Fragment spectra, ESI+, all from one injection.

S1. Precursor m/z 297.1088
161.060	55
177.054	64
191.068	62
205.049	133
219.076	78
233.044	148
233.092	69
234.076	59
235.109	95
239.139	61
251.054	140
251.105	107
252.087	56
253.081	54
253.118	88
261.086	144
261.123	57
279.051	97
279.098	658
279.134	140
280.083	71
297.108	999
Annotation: Ion formula C13H17N2O6+; adduct and structure open. Estimated probability 0.98. tR 146 s.
Peaks:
  297.108: precursor
  280.083: C13H14NO6+
  279.098: C13H15N2O5+
  261.086: C13H13N2O4+
  253.118: C12H17N2O4+
  253.081: C11H13N2O5+
  252.087: C12H14NO5+
  251.054: C12H11O6+
  235.109: C12H15N2O3+
  234.076: C12H12NO4+
  233.092: C12H13N2O3+
  233.044: C12H9O5+
  219.076: C11H11N2O3+
  205.049: C11H9O4+
  177.054: C10H9O3+
  161.060: C10H9O2+

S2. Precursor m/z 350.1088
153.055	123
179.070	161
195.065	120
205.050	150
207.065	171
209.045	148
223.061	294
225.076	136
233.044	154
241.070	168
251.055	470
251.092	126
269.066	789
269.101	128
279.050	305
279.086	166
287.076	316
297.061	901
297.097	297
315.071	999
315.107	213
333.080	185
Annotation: Likely formula C13H16O10 ([M+NH4]+, ion C13H20NO10+). Estimated probability 0.99. tR 146 s.
Peaks:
  333.080: C13H17O10+
  315.071: C13H15O9+
  297.061: C13H13O8+
  287.076: C12H15O8+
  279.050: C13H11O7+
  269.066: C12H13O7+
  251.055: C12H11O6+
  241.070: C11H13O6+
  233.044: C12H9O5+
  225.076: C11H13O5+
  223.061: C11H11O5+
  209.045: C10H9O5+
  207.065: C11H11O4+
  205.050: C11H9O4+
  195.065: C10H11O4+
  179.070: C10H11O3+
  153.055: C8H9O3+

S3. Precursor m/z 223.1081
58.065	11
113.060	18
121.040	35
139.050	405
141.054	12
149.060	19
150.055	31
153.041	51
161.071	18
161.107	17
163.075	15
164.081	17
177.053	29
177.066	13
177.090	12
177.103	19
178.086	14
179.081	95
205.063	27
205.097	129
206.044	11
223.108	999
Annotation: Likely formula C11H14N2O3 ([M+H]+, ion C11H15N2O3+). Estimated probability 0.92. tR 147 s.
Peaks:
  223.108: precursor
  205.097: C11H13N2O2+
  179.081: C9H11N2O2+
  177.103: C10H13N2O+
  161.107: C10H13N2+
  161.071: C9H9N2O+
  150.055: C8H8NO2+
  149.060: C9H9O2+
  139.050: C6H7N2O2+
  121.040: C6H5N2O+
  113.060: C6H9O2+
Candidates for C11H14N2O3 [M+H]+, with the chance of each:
  2-(pentanoylamino)pyridine-3-carboxylic acid, CCCCC(=O)Nc1ncccc1C(=O)O 0.26
  none of these 0.74

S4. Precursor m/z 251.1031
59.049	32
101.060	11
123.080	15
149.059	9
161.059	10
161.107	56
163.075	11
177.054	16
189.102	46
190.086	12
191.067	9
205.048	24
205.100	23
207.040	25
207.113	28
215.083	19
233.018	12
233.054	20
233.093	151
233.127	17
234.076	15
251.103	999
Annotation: Ion formula C12H15N2O4+; adduct and structure open. Estimated probability 1.00. tR 147 s.
Peaks:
  251.103: precursor
  234.076: C12H12NO4+
  233.093: C12H13N2O3+
  215.083: C12H11N2O2+
  207.113: C11H15N2O2+
  207.040: C9H7N2O4+
  190.086: C11H12NO2+
  189.102: C11H13N2O+
  177.054: C10H9O3+
  163.075: C10H11O2+
  161.107: C10H13N2+
  161.059: C10H9O2+
  149.059: C9H9O2+
  123.080: C8H11O+
  101.060: C5H9O2+
  59.049: C3H7O+

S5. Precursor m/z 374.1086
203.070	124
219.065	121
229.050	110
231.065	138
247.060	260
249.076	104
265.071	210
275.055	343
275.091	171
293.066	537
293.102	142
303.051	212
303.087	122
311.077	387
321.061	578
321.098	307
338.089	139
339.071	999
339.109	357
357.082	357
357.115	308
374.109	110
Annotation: Ion formula C15H20NO10+; adduct and structure open. Estimated probability 0.99. tR 148 s.
Peaks:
  374.109: precursor
  357.082: C15H17O10+
  339.071: C15H15O9+
  338.089: C15H16NO8+
  321.061: C15H13O8+
  311.077: C14H15O8+
  303.051: C15H11O7+
  293.066: C14H13O7+
  275.055: C14H11O6+
  265.071: C13H13O6+
  249.076: C13H13O5+
  247.060: C13H11O5+
  231.065: C13H11O4+
  229.050: C13H9O4+
  219.065: C12H11O4+
  203.070: C12H11O3+

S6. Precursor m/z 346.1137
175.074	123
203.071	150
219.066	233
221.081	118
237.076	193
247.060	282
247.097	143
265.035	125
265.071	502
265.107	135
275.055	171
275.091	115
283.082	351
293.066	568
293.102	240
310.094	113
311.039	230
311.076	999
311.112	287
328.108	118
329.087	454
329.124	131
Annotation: Likely formula C14H16O9 ([M+NH4]+, ion C14H20NO9+). Estimated probability 0.96. tR 148 s.
Peaks:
  329.087: C14H17O9+
  311.076: C14H15O8+
  310.094: C14H16NO7+
  293.066: C14H13O7+
  283.082: C13H15O7+
  275.055: C14H11O6+
  265.071: C13H13O6+
  265.035: C12H9O7+
  247.060: C13H11O5+
  237.076: C12H13O5+
  221.081: C12H13O4+
  219.066: C12H11O4+
  203.071: C12H11O3+
  175.074: C11H11O2+

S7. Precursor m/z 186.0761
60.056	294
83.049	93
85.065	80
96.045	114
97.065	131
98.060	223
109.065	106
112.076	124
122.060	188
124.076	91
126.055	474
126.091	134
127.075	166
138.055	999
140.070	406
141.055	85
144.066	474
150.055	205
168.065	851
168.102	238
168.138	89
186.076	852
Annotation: Ion formula C8H12NO4+; adduct and structure open. Estimated probability 1.00. tR 150 s.
Peaks:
  186.076: precursor
  168.065: C8H10NO3+
  150.055: C8H8NO2+
  144.066: C6H10NO3+
  141.055: C7H9O3+
  140.070: C7H10NO2+
  138.055: C7H8NO2+
  127.075: C7H11O2+
  126.055: C6H8NO2+
  124.076: C7H10NO+
  122.060: C7H8NO+
  112.076: C6H10NO+
  109.065: C7H9O+
  98.060: C5H8NO+
  97.065: C6H9O+
  96.045: C5H6NO+
  85.065: C5H9O+
  83.049: C5H7O+

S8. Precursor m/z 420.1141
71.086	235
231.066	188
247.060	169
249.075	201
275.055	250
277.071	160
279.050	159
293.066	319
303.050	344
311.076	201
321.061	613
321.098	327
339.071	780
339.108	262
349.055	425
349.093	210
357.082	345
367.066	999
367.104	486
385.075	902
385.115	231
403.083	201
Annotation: Likely formula C16H18O12 ([M+NH4]+, ion C16H22NO12+). Estimated probability 0.97. tR 150 s.
Peaks:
  385.075: C16H17O11+
  367.066: C16H15O10+
  357.082: C15H17O10+
  349.055: C16H13O9+
  339.071: C15H15O9+
  321.061: C15H13O8+
  311.076: C14H15O8+
  303.050: C15H11O7+
  293.066: C14H13O7+
  279.050: C13H11O7+
  277.071: C14H13O6+
  275.055: C14H11O6+
  249.075: C13H13O5+
  247.060: C13H11O5+
  231.066: C13H11O4+
  71.086: C5H11+

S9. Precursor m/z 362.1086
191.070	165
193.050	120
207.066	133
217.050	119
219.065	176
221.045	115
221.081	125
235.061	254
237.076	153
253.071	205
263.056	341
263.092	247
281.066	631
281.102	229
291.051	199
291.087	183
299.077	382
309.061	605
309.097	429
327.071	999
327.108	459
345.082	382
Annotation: Likely formula C14H16O10 ([M+NH4]+, ion C14H20NO10+). Estimated probability 1.00. tR 154 s.
Peaks:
  345.082: C14H17O10+
  327.071: C14H15O9+
  309.061: C14H13O8+
  299.077: C13H15O8+
  291.051: C14H11O7+
  281.066: C13H13O7+
  263.056: C13H11O6+
  253.071: C12H13O6+
  237.076: C12H13O5+
  235.061: C12H11O5+
  221.081: C12H13O4+
  221.045: C11H9O5+
  219.065: C12H11O4+
  217.050: C12H9O4+
  207.066: C11H11O4+
  193.050: C10H9O4+
  191.070: C11H11O3+

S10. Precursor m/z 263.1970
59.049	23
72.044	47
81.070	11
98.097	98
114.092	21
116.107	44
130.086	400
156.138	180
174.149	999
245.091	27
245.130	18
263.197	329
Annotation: Likely formula C12H26N2O4 ([M+H]+, ion C12H27N2O4+). Estimated probability 0.98. tR 156 s.
Peaks:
  263.197: precursor
  174.149: C9H20NO2+
  156.138: C9H18NO+
  130.086: C6H12NO2+
  116.107: C6H14NO+
  98.097: C6H12N+
  72.044: C3H6NO+

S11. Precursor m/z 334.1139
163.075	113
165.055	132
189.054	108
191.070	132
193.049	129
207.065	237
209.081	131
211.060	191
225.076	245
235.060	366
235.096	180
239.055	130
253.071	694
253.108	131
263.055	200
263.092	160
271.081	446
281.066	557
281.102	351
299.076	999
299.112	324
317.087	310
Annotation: Likely formula C13H16O9 ([M+NH4]+, ion C13H20NO9+). Estimated probability 0.99. tR 156 s.
Peaks:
  317.087: C13H17O9+
  299.076: C13H15O8+
  281.066: C13H13O7+
  271.081: C12H15O7+
  263.055: C13H11O6+
  253.071: C12H13O6+
  239.055: C11H11O6+
  235.060: C12H11O5+
  225.076: C11H13O5+
  211.060: C10H11O5+
  209.081: C11H13O4+
  207.065: C11H11O4+
  193.049: C10H9O4+
  191.070: C11H11O3+
  189.054: C11H9O3+
  165.055: C9H9O3+
  163.075: C10H11O2+

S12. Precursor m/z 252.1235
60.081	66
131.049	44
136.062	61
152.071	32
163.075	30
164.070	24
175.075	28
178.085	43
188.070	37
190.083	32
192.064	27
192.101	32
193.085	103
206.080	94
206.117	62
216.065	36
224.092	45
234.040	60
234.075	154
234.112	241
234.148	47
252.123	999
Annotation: Likely formula C13H17NO4 ([M+H]+, ion C13H18NO4+). Estimated probability 0.93. tR 159 s.
Peaks:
  252.123: precursor
  234.112: C13H16NO3+
  224.092: C11H14NO4+
  206.117: C12H16NO2+
  206.080: C11H12NO3+
  193.085: C11H13O3+
  188.070: C11H10NO2+
  178.085: C10H12NO2+
  175.075: C11H11O2+
  164.070: C9H10NO2+
  163.075: C10H11O2+
  152.071: C8H10NO2+
  131.049: C9H7O+
  60.081: C3H10N+

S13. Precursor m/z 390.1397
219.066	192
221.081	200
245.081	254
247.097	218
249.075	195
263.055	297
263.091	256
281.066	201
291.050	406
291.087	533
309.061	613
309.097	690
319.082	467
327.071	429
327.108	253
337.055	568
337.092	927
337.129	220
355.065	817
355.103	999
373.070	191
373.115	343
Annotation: Likely formula C16H20O10 ([M+NH4]+, ion C16H24NO10+). Estimated probability 0.96. tR 159 s.
Peaks:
  373.115: C16H21O10+
  355.103: C16H19O9+
  337.092: C16H17O8+
  327.108: C15H19O8+
  327.071: C14H15O9+
  319.082: C16H15O7+
  309.097: C15H17O7+
  309.061: C14H13O8+
  291.087: C15H15O6+
  291.050: C14H11O7+
  281.066: C13H13O7+
  263.091: C14H15O5+
  263.055: C13H11O6+
  249.075: C13H13O5+
  247.097: C14H15O4+
  245.081: C14H13O4+
  221.081: C12H13O4+

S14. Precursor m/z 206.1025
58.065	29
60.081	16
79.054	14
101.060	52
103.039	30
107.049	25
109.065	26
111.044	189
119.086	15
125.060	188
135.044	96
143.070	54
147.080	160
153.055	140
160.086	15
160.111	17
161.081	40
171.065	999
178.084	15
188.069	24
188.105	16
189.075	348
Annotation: Likely formula C8H12O5 ([M+NH4]+, ion C8H16NO5+). Estimated probability 0.95. tR 160 s.
Peaks:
  189.075: C8H13O5+
  171.065: C8H11O4+
  161.081: C7H13O4+
  153.055: C8H9O3+
  143.070: C7H11O3+
  135.044: C8H7O2+
  125.060: C7H9O2+
  111.044: C6H7O2+
  101.060: C5H9O2+

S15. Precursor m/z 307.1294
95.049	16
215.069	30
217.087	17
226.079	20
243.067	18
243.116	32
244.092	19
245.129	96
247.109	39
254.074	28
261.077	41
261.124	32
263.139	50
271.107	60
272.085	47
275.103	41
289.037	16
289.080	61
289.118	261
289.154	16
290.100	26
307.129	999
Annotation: Ion formula C15H19N2O5+; adduct and structure open. Estimated probability 1.00. tR 161 s.
Peaks:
  307.129: precursor
  289.118: C15H17N2O4+
  275.103: C14H15N2O4+
  271.107: C15H15N2O3+
  263.139: C14H19N2O3+
  261.124: C14H17N2O3+
  261.077: C14H13O5+
  247.109: C13H15N2O3+
  245.129: C14H17N2O2+
  243.067: C14H11O4+
  217.087: C13H13O3+
  215.069: C13H11O3+
  95.049: C6H7O+

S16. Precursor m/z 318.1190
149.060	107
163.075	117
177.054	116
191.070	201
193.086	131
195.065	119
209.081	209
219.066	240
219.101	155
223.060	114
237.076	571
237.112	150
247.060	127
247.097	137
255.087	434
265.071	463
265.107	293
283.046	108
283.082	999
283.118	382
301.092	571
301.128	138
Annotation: Likely formula C13H16O8 ([M+NH4]+, ion C13H20NO8+). Estimated probability 0.99. tR 161 s.
Peaks:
  301.092: C13H17O8+
  283.082: C13H15O7+
  265.071: C13H13O6+
  255.087: C12H15O6+
  247.060: C13H11O5+
  237.076: C12H13O5+
  223.060: C11H11O5+
  219.066: C12H11O4+
  209.081: C11H13O4+
  195.065: C10H11O4+
  193.086: C11H13O3+
  191.070: C11H11O3+
  177.054: C10H9O3+
  163.075: C10H11O2+
  149.060: C9H9O2+

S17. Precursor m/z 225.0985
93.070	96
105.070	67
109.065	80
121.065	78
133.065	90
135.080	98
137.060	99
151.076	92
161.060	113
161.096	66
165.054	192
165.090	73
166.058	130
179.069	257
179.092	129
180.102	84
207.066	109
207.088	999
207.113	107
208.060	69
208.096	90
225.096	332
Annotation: Likely formula C9H12N4O3 ([M+H]+, ion C9H13N4O3+). Estimated probability 0.96. tR 162 s.
Peaks:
  225.096: precursor
  207.088: C9H11N4O2+
  179.092: C8H11N4O+
  179.069: C8H9N3O2+•
  109.065: C7H9O+
  93.070: C7H9+

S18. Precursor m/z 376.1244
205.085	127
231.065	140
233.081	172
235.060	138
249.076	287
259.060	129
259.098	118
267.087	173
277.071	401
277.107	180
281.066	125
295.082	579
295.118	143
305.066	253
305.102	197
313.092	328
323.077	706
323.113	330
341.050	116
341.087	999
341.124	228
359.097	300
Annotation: Likely formula C15H18O10 ([M+NH4]+, ion C15H22NO10+). Estimated probability 0.99. tR 162 s.
Peaks:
  359.097: C15H19O10+
  341.087: C15H17O9+
  323.077: C15H15O8+
  313.092: C14H17O8+
  305.066: C15H13O7+
  295.082: C14H15O7+
  281.066: C13H13O7+
  277.071: C14H13O6+
  267.087: C13H15O6+
  259.060: C14H11O5+
  249.076: C13H13O5+
  235.060: C12H11O5+
  233.081: C13H13O4+
  231.065: C13H11O4+
  205.085: C12H13O3+

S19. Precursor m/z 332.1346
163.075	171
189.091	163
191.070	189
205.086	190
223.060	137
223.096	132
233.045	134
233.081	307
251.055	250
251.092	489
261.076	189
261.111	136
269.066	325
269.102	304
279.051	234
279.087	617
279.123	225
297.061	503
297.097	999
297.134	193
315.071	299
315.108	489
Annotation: Likely formula C14H18O8 ([M+NH4]+, ion C14H22NO8+). Estimated probability 0.99. tR 163 s.
Peaks:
  315.108: C14H19O8+
  297.097: C14H17O7+
  279.087: C14H15O6+
  269.102: C13H17O6+
  269.066: C12H13O7+
  261.076: C14H13O5+
  251.092: C13H15O5+
  251.055: C12H11O6+
  233.081: C13H13O4+
  233.045: C12H9O5+
  223.096: C12H15O4+
  223.060: C11H11O5+
  205.086: C12H13O3+
  191.070: C11H11O3+
  189.091: C12H13O2+
  163.075: C10H11O2+

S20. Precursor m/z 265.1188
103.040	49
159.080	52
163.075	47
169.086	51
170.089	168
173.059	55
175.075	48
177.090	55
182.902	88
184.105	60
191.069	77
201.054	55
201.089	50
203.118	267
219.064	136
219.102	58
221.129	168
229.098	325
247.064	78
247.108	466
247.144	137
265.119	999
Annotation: Ion formula C13H17N2O4+; adduct and structure open. Estimated probability 0.99. tR 164 s.
Peaks:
  265.119: precursor
  247.108: C13H15N2O3+
  229.098: C13H13N2O2+
  221.129: C12H17N2O2+
  219.064: C12H11O4+
  203.118: C12H15N2O+
  201.054: C12H9O3+
  191.069: C11H11O3+
  175.075: C11H11O2+
  173.059: C11H9O2+
  169.086: C9H13O3+
  163.075: C10H11O2+
  159.080: C11H11O+
  103.040: C4H7O3+

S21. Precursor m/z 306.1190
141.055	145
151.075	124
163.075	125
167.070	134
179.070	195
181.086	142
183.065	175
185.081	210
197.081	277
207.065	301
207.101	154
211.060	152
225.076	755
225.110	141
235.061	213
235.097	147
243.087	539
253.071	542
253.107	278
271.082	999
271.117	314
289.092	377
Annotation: Likely formula C12H16O8 ([M+NH4]+, ion C12H20NO8+). Estimated probability 0.95. tR 165 s.
Peaks:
  289.092: C12H17O8+
  271.082: C12H15O7+
  253.071: C12H13O6+
  243.087: C11H15O6+
  235.061: C12H11O5+
  225.076: C11H13O5+
  211.060: C10H11O5+
  207.065: C11H11O4+
  197.081: C10H13O4+
  185.081: C9H13O4+
  183.065: C9H11O4+
  181.086: C10H13O3+
  179.070: C10H11O3+
  167.070: C9H11O3+
  163.075: C10H11O2+
  151.075: C9H11O2+
  141.055: C7H9O3+

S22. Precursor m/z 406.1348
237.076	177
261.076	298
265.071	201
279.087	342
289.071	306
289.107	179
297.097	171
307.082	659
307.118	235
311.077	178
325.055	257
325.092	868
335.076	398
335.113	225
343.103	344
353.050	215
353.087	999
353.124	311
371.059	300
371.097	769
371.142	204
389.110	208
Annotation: Likely formula C16H20O11 ([M+NH4]+, ion C16H24NO11+). Estimated probability 0.96. tR 165 s.
Peaks:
  389.110: C16H21O11+
  371.097: C16H19O10+
  353.087: C16H17O9+
  343.103: C15H19O9+
  335.076: C16H15O8+
  325.092: C15H17O8+
  325.055: C14H13O9+
  311.077: C14H15O8+
  307.082: C15H15O7+
  297.097: C14H17O7+
  289.071: C15H13O6+
  279.087: C14H15O6+
  265.071: C13H13O6+
  261.076: C14H13O5+
  237.076: C12H13O5+

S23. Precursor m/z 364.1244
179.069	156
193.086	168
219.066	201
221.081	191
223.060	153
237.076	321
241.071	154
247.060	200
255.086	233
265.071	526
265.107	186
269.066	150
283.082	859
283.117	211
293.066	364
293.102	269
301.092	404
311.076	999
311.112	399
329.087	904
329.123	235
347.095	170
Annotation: Likely formula C14H18O10 ([M+NH4]+, ion C14H22NO10+). Estimated probability 0.96. tR 166 s.
Peaks:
  329.087: C14H17O9+
  311.076: C14H15O8+
  301.092: C13H17O8+
  293.066: C14H13O7+
  283.082: C13H15O7+
  269.066: C12H13O7+
  265.071: C13H13O6+
  255.086: C12H15O6+
  247.060: C13H11O5+
  241.071: C11H13O6+
  237.076: C12H13O5+
  223.060: C11H11O5+
  221.081: C12H13O4+
  219.066: C12H11O4+
  193.086: C11H13O3+
  179.069: C10H11O3+

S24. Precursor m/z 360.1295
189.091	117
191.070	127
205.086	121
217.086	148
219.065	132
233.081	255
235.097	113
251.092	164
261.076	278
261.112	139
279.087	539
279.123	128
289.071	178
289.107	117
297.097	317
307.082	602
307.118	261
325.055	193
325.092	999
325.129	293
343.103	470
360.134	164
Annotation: Likely formula C15H18O9 ([M+NH4]+, ion C15H22NO9+). Estimated probability 0.96. tR 169 s.
Peaks:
  343.103: C15H19O9+
  325.092: C15H17O8+
  307.082: C15H15O7+
  297.097: C14H17O7+
  289.071: C15H13O6+
  279.087: C14H15O6+
  261.076: C14H13O5+
  251.092: C13H15O5+
  235.097: C13H15O4+
  233.081: C13H13O4+
  219.065: C12H11O4+
  217.086: C13H13O3+
  205.086: C12H13O3+
  191.070: C11H11O3+
  189.091: C12H13O2+

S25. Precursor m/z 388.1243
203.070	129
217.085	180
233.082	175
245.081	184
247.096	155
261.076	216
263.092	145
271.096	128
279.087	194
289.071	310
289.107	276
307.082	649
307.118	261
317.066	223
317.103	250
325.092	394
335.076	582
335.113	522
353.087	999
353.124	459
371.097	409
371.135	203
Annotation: Likely formula C16H18O10 ([M+NH4]+, ion C16H22NO10+). Estimated probability 0.93. tR 170 s.
Peaks:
  371.097: C16H19O10+
  353.087: C16H17O9+
  335.076: C16H15O8+
  325.092: C15H17O8+
  317.066: C16H13O7+
  307.082: C15H15O7+
  289.071: C15H13O6+
  279.087: C14H15O6+
  263.092: C14H15O5+
  261.076: C14H13O5+
  247.096: C14H15O4+
  245.081: C14H13O4+
  233.082: C13H13O4+
  217.085: C13H13O3+
  203.070: C12H11O3+

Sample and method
Organism listed for the study: Cyanobacteria
Instrument: Q Exactive
Preparation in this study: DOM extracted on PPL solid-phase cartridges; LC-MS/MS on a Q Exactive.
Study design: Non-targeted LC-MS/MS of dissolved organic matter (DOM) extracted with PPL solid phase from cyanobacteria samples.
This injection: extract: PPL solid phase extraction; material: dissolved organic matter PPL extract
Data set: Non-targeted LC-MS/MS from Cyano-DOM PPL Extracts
